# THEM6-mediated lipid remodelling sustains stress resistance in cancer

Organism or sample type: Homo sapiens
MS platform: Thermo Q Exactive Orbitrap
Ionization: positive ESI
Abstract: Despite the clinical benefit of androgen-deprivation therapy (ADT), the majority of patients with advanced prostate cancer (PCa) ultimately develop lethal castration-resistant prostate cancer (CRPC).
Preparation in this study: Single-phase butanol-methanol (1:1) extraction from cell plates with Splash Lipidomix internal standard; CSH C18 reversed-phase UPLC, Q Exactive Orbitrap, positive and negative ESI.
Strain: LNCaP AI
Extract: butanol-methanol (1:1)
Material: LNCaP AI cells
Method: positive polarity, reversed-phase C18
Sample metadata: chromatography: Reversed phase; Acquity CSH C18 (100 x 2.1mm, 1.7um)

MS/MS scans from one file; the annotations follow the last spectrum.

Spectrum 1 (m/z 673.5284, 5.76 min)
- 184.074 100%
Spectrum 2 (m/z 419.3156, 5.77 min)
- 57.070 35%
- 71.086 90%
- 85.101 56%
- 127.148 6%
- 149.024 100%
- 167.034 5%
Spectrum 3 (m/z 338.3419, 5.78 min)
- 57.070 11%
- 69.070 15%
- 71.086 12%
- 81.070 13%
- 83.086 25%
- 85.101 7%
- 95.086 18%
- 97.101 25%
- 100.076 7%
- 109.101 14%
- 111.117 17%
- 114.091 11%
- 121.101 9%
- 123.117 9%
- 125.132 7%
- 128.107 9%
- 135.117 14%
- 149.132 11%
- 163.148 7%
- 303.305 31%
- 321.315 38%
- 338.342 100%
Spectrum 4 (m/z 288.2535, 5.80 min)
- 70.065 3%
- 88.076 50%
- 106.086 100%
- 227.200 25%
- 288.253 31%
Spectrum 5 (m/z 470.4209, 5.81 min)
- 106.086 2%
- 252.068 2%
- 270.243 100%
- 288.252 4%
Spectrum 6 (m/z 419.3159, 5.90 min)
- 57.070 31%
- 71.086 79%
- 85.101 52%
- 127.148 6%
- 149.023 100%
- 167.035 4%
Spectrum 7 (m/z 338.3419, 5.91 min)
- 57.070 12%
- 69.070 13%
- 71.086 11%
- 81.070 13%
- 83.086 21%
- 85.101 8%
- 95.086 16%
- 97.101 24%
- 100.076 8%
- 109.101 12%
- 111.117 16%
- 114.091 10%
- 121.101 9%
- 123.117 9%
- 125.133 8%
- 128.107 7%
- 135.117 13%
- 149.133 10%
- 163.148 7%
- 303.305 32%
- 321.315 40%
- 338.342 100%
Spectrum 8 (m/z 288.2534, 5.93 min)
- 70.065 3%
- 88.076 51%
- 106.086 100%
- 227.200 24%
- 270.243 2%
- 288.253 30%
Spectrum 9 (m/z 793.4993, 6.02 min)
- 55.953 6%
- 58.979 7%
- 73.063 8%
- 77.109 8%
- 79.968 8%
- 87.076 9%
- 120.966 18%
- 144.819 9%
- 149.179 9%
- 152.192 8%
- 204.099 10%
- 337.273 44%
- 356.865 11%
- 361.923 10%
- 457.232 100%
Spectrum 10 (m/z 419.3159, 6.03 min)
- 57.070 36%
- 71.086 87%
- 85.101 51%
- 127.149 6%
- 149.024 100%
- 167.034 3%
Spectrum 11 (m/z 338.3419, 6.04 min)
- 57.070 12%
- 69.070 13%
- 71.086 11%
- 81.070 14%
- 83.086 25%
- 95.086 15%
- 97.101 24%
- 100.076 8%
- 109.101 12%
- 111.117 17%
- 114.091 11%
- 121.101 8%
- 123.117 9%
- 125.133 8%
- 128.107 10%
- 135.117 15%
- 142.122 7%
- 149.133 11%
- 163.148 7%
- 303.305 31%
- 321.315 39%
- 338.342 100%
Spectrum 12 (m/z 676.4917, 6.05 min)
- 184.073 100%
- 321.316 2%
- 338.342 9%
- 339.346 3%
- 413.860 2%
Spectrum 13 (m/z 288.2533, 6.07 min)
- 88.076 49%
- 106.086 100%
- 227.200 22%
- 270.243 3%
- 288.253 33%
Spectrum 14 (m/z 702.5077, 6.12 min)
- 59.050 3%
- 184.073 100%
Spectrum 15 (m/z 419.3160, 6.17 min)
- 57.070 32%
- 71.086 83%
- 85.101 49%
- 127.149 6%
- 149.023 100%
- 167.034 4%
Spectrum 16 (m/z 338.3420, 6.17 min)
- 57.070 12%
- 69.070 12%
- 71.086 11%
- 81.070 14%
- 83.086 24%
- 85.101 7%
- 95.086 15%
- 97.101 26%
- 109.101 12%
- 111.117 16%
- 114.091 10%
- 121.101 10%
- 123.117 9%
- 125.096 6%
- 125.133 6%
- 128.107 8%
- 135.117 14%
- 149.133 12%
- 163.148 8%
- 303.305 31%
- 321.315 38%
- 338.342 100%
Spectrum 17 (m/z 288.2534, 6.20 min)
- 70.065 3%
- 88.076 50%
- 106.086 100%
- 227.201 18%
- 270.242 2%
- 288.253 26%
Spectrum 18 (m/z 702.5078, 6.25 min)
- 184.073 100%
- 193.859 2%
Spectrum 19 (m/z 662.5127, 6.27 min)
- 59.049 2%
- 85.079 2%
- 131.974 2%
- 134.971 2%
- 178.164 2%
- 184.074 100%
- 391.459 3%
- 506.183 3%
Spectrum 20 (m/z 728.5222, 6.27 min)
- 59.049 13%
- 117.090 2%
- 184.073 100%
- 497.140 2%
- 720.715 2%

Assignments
1 (673.5284): Level 3: SM 32:2;O2 | C37H73N2O6P | [M+H]+.
2 (419.3156): Formula only (level 4): C26H42O4, [M+H]+.
3 (338.3419): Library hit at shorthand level: FA 22:1 amide | C22H43NO | [M+H]+.
4 (288.2535): [M+H]+ of C16H33NO3: Lauryl diethanolamide, CCCCCCCCCCCC(=O)N(CCO)CCO, or an isomer much like it.
Chance of each structure for C16H33NO3 [M+H]+: Lauryl diethanolamide, CCCCCCCCCCCC(=O)N(CCO)CCO (16%); other (84%)
5 (470.4209): Ion C28H56NO4+, likely [M+H]+ of C28H55NO4; structure open.
Chance of each structure for C28H55NO4 [M+H]+: 2-[dodecanoyl(2-hydroxyethyl)amino]ethyl dodecanoate, CCCCCCCCCCCC(=O)OCCN(CCO)C(=O)CCCCCCCCCCC (43%); 2-(2-dodecanoyloxyethylamino)ethyl dodecanoate, CCCCCCCCCCCC(=O)OCCNCCOC(=O)CCCCCCCCCCC (8%); other (49%)
6 (419.3159): Best formula C26H42O4 as [M+H]+; not identified further.
7 (338.3419): FA 22:1 amide, C22H43NO, [M+H]+ (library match). Double-bond position and branching are not determined.
8 (288.2534): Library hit: Lauryl diethanolamide; C16H33NO3; [M+H]+; CCCCCCCCCCCC(=O)N(CCO)CCO. The spectrum does not place double bonds or branches.
9 (793.4993): No confident match or formula.
10 (419.3159): Formula only (level 4): C26H42O4, [M+H]+.
11 (338.3419): C22H43NO, seen as [M+H]+: FA 22:1 amide. Double-bond position and branching are not determined. Class: fatty acid amide.
12 (676.4917): Level 3: PC 28:1 | C36H70NO8P | [M+H]+.
13 (288.2533): Putatively Lauryl diethanolamide (C16H33NO3, [M+H]+): CCCCCCCCCCCC(=O)N(CCO)CCO The spectrum does not place double bonds or branches.
14 (702.5077): Lipid: PC 30:2 (C38H72NO8P, [M+H]+). Sum composition; the individual chains are not resolved.
15 (419.3160): Level 4: C26H43O4+.
16 (338.3420): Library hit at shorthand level: FA 22:1 amide | C22H43NO | [M+H]+. The chain is known only by its carbons and double bonds. Compound class: fatty acid amide.
17 (288.2534): [M+H]+, C16H33NO3, CCCCCCCCCCCC(=O)N(CCO)CCO, Lauryl diethanolamide [level 2] Chain isomers are possible.
18 (702.5078): Fragments are those of a phosphatidylcholine. Mass fits PC 30:2, C38H72NO8P, as [M+H]+. Sum composition; the individual chains are not resolved.
19 (662.5127): ether phosphatidylcholine; PC O-28:1; C36H72NO7P; [M+H]+.
20 (728.5222): Lipid: PC 32:3 (C40H74NO8P, [M+H]+).
